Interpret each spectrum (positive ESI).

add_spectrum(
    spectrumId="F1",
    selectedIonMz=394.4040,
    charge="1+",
    ms2=[(167.9920,4),(197.1976,1),(199.9640,8),(200.1989,2),(208.1256,1),(209.1255,1),(212.2032,4),(213.1333,1),(224.1522,1),(226.2169,3),(235.1270,1),(241.1602,1),(254.2463,2),(267.1272,1),(267.1758,3),(268.1804,20),(268.2730,2),(269.1852,8),(272.0977,1),(297.2547,1),(310.3138,3),(312.3245,100,"C20H42NO+"),(313.3289,20),(315.3922,1),(335.1601,1),(338.3322,2),(392.2076,7),(392.2453,2),(394.4045,45,"precursor")]
)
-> C26H52NO+; most likely C26H51NO as [M+H]+. No structure assigned. Retention 9.9 min.
Chance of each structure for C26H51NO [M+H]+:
- 0.19 CCCCCCCCCCCCCCCCCCCC(=O)NC1CCCCC1 (in silico)
- 0.03 2-cyclohexyl-N-ethyl-2-hexyldodecanamide, CCCCCCCCCCC(CCCCCC)(C(=O)NCC)C1CCCCC1
- 0.78 none of these

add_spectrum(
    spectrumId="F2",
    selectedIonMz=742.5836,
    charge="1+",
    ms2=[(184.0754,3),(233.2322,2),(239.0558,8,"C11H11O6+"),(241.0643,3),(247.2387,3),(259.2417,22,"C19H31+"),(260.2487,3),(261.2565,2),(262.2520,9,"C18H32N+"),(263.2519,3),(264.2733,4),(276.2679,100,"C19H34N+"),(277.2712,28),(278.2784,2),(286.2756,16),(290.2837,14,"C20H36N+"),(294.2787,12,"C19H36NO+"),(295.2771,2),(300.2937,3),(324.2866,2),(328.2859,4,"C19H38NO3+"),(352.3231,6),(353.3229,4),(364.3267,7),(382.3353,17),(456.3329,2),(532.5112,3),(533.5096,2),(544.5081,27,"C36H66NO2+"),(545.5107,14),(546.5232,10,"C36H68NO2+"),(562.5167,8,"C36H68NO3+"),(563.5233,3),(603.5308,18),(604.5336,3),(633.4267,3)]
)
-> [M+H]+ of HexCer 36:2;O3, C42H79NO9. Retention 9.9 min.

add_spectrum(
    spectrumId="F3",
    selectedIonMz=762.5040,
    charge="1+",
    ms2=[(184.0733,87),(184.1286,3),(185.0760,11),(212.1518,3),(213.1660,3),(263.2307,3),(266.1019,3),(296.1567,3),(379.2107,2),(439.2164,10),(457.2393,5),(478.3308,3),(482.2892,5),(483.3902,2),(575.5007,5),(587.3998,4),(599.5016,58),(600.5057,25),(601.5190,4),(621.3785,3),(621.4833,100,"C39H66NaO4+"),(622.4869,37),(623.4123,3),(623.4863,4),(636.3178,2),(639.5013,4),(649.3926,4),(693.9841,3),(702.5543,3),(719.4583,41,"C39H69NaO8P+"),(720.4664,20,"C39H70NaO8P+•"),(721.4742,4,"C39H71NaO8P+"),(759.5572,5),(760.5197,4),(760.5879,6),(762.5150,21)]
)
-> Composition C41H74NNaO8P+; not identified further. Retention 10.2 min.

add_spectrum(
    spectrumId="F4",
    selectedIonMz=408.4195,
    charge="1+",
    ms2=[(206.1033,2),(207.0843,1),(256.2694,2),(284.2939,6,"C18H38NO+"),(285.2978,2),(311.1914,1),(326.3416,100,"C21H44NO+"),(327.3460,25),(328.3470,3),(408.4174,22,"precursor")]
)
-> C27H54NO+; most likely C27H53NO as [M+H]+. No structure assigned. Likely class: Fatty Acyls. Retention 10.5 min.

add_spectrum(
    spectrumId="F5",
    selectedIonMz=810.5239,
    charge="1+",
    ms2=[(184.0722,2),(218.0202,5),(236.0291,100,"C5H12NNaO6P+"),(237.0320,7),(238.0345,2),(265.2551,1),(304.1234,1),(366.1129,1),(367.1350,3),(415.2237,2),(433.2281,2),(439.2132,2),(575.5003,14),(576.5052,6),(577.5098,2),(593.3596,1),(597.4858,24),(598.4801,6),(599.4995,3),(600.4973,1),(601.5220,2),(625.5192,4),(626.5413,1),(691.4839,4),(695.4645,8),(696.4582,6),(697.4788,1),(749.5040,4),(806.5833,1),(807.5728,1),(808.5389,1),(808.5856,2),(810.5267,4,"precursor")]
)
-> C42H78NNaO10P+; most likely C42H78NO10P as [M+Na]+. No structure assigned. Retention 10.7 min.
Chance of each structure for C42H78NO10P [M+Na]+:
- 0.30 CCCCCC=CCC=CCCCCCCCC(=O)OC(COC(=O)CCCCCCCCCCCCCCC)COP(=O)(O)OCCNC(C)C(=O)O
- 0.70 none of these

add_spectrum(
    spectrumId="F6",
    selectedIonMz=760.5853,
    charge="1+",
    ms2=[(164.0164,4),(184.0730,100,"C5H15NO4P+"),(185.0777,4),(227.0180,3),(270.9977,4),(307.2868,4),(309.2774,4),(355.0659,7),(360.3247,3),(397.3533,5),(447.2193,4),(497.3668,4),(516.3696,4),(527.3727,3),(529.2639,4),(572.4049,4,"C31H59NO6P+"),(574.4953,4),(599.4978,9),(600.5054,3),(617.4231,4),(621.4813,23),(622.4820,14,"C33H69NO7P+"),(631.3858,4),(645.4362,5),(682.0228,3),(699.5731,4),(702.5238,4),(703.4906,4),(705.5031,8),(719.4621,6),(720.4603,7),(725.5463,4),(726.5457,4),(757.5694,25),(758.5100,4),(758.5672,21)]
)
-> phosphatidylcholine; PC 34:1; C42H82NO8P; [M+H]+. Retention 10.7 min.

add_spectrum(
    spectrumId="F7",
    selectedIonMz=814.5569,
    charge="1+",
    ms2=[(218.0224,7),(236.0286,100,"C5H12NNaO6P+"),(238.0356,7),(243.2070,5),(263.2346,11,"C16H32NaO+"),(264.2404,5),(265.2674,9),(319.2588,7),(321.2766,4,"C19H38NaO2+"),(367.2090,4,"C18H32NaO6+"),(407.1989,7),(418.2684,5,"C19H42NNaO5P+"),(429.2861,5,"C23H41O7+"),(458.2395,4),(471.3264,7),(484.9900,6),(555.2935,7),(575.4932,5),(576.5063,8),(597.4764,13),(598.4866,12),(599.4857,14),(600.5031,10),(601.5190,99),(602.5223,46),(603.5225,17),(604.4060,6),(604.5345,5),(617.5239,4),(633.5000,7),(691.4880,5),(691.5247,6),(727.5291,6),(755.4607,4),(810.7010,5),(812.5298,6)]
)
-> Composition C42H82NNaO10P+; not identified further. Another ion of the same compound would help confirm this. Retention 10.8 min.

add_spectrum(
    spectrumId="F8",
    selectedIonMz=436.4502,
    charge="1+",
    ms2=[(212.1968,2),(275.0752,3),(318.1381,3),(354.3722,100,"C23H48NO+"),(354.4376,1),(355.3735,25),(356.3687,2),(357.3884,2),(364.3782,1),(389.2275,1),(399.3014,2),(436.4504,33,"precursor")]
)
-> Composition C29H58NO+; not identified further. Retention 11.2 min.
Chance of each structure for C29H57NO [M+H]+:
- 0.12 N-cyclohexyl-N-methyldocosanamide, CCCCCCCCCCCCCCCCCCCCCC(=O)N(C)C1CCCCC1
- 0.08 CCCCCCCCCCCCCCCCCCCCCCC(=O)NC1CCCCC1 (in silico)
- 0.80 none of these

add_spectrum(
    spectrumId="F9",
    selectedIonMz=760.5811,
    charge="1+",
    ms2=[(177.1611,9),(184.0190,11),(184.0726,100,"C5H15NO4P+"),(184.1035,14),(184.1257,13),(197.9564,9),(257.2243,8),(278.1425,10),(291.1628,9),(299.0520,12),(311.2878,13),(418.2499,8,"C24H37NO3P+"),(439.2264,9),(476.9909,7),(489.9768,9),(521.3250,10,"C26H50O8P+"),(576.4308,19),(593.4368,9),(599.5142,14,"C36H72O4P+"),(621.4843,27,"C34H70O7P+"),(622.4980,13,"C41H66O4+•"),(633.5115,7),(667.2793,9),(705.5172,8),(708.5275,8),(719.4554,15),(719.5037,13),(720.4766,8),(725.5397,33),(726.5468,20),(756.4387,7),(757.4235,9),(757.6180,10),(758.5384,14),(758.6062,8),(760.5750,36)]
)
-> [M+H]+ of PC 34:1, C42H82NO8P (rule-based lipid annotation). Only the total of carbons and double bonds is known. Retention 12.0 min.

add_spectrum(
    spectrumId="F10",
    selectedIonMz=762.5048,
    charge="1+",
    ms2=[(184.0732,100),(185.0741,10),(195.0016,4),(295.9750,3),(337.2704,4,"C19H38NaO3+"),(439.2216,5,"C21H37NaO6P+"),(457.2200,4),(458.2383,4),(482.2625,5,"C23H42NNaO6P+"),(504.3344,4),(507.3310,4),(575.5121,7),(576.5108,7),(596.5588,3),(599.5005,31),(600.5084,11),(601.5022,5),(603.5221,4),(621.4821,81,"C39H66NaO4+"),(622.4854,23),(623.4955,5),(625.5113,4),(647.4531,5),(682.4601,3),(719.4724,21),(720.4653,10),(721.4604,7),(725.5411,14),(725.5991,4),(758.3585,3),(758.4564,4),(758.5168,4),(759.4720,10),(760.5252,4),(760.6068,6),(762.4986,25,"precursor")]
)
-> Composition C41H74NNaO8P+; not identified further. Retention 12.1 min.

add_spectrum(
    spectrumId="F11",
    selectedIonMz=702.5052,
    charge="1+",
    ms2=[(194.1542,4,"C12H20NO+"),(225.2170,5),(227.0169,3),(233.1869,4),(245.2322,4),(247.2528,5),(251.2404,6),(263.2472,5),(264.2389,6),(268.2654,5),(306.2766,10),(319.2645,7),(337.2284,3),(338.0972,3),(380.2871,4),(397.8409,4),(426.2277,3),(440.2775,4,"C20H43NO7P+"),(467.8053,3),(493.3665,3),(495.3224,4),(561.4862,100,"C36H65O4+"),(562.4911,39),(563.5002,35,"C36H67O4+"),(564.5049,12),(589.4863,8),(591.4967,3),(603.5294,3),(621.4241,5),(641.4305,3),(669.5027,4),(679.4336,4),(686.5478,6),(687.5658,3),(699.5615,5),(700.4821,5)]
)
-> PE 33:2, C38H72NO8P, [M+H]+; phosphatidylethanolamine by its class-specific fragments. Retention 12.1 min.

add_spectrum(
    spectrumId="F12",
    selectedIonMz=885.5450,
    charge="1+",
    ms2=[(207.2080,1),(226.9536,4),(258.1063,1),(265.0101,3),(276.0018,2),(280.0185,2),(283.0180,100,"C6H13NaO9P+"),(284.0207,8),(285.0221,3),(286.9511,1),(287.9986,2),(310.0171,2),(344.0315,2),(344.8744,1),(352.8943,2),(362.9250,3),(369.8994,1),(488.8706,2),(575.4888,2),(601.2672,1),(601.5038,1),(603.5396,13),(604.5463,4),(605.5552,2),(621.5152,1),(623.4872,2),(625.5146,9),(626.5350,2),(627.5380,3),(629.5462,2),(634.8555,1),(643.5298,1),(723.5227,1),(727.3907,1),(881.5459,2),(885.5471,13,"precursor")]
)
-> C45H83NaO13P+; most likely C45H83O13P as [M+Na]+. No structure assigned. Retention 12.1 min.

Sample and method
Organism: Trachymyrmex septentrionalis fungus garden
Mass spectrometer: maXis
Material: fungus garden
Extract: dichloromethane/methanol
Method: C18 reversed phase, ESI, maXis Q-TOF
Data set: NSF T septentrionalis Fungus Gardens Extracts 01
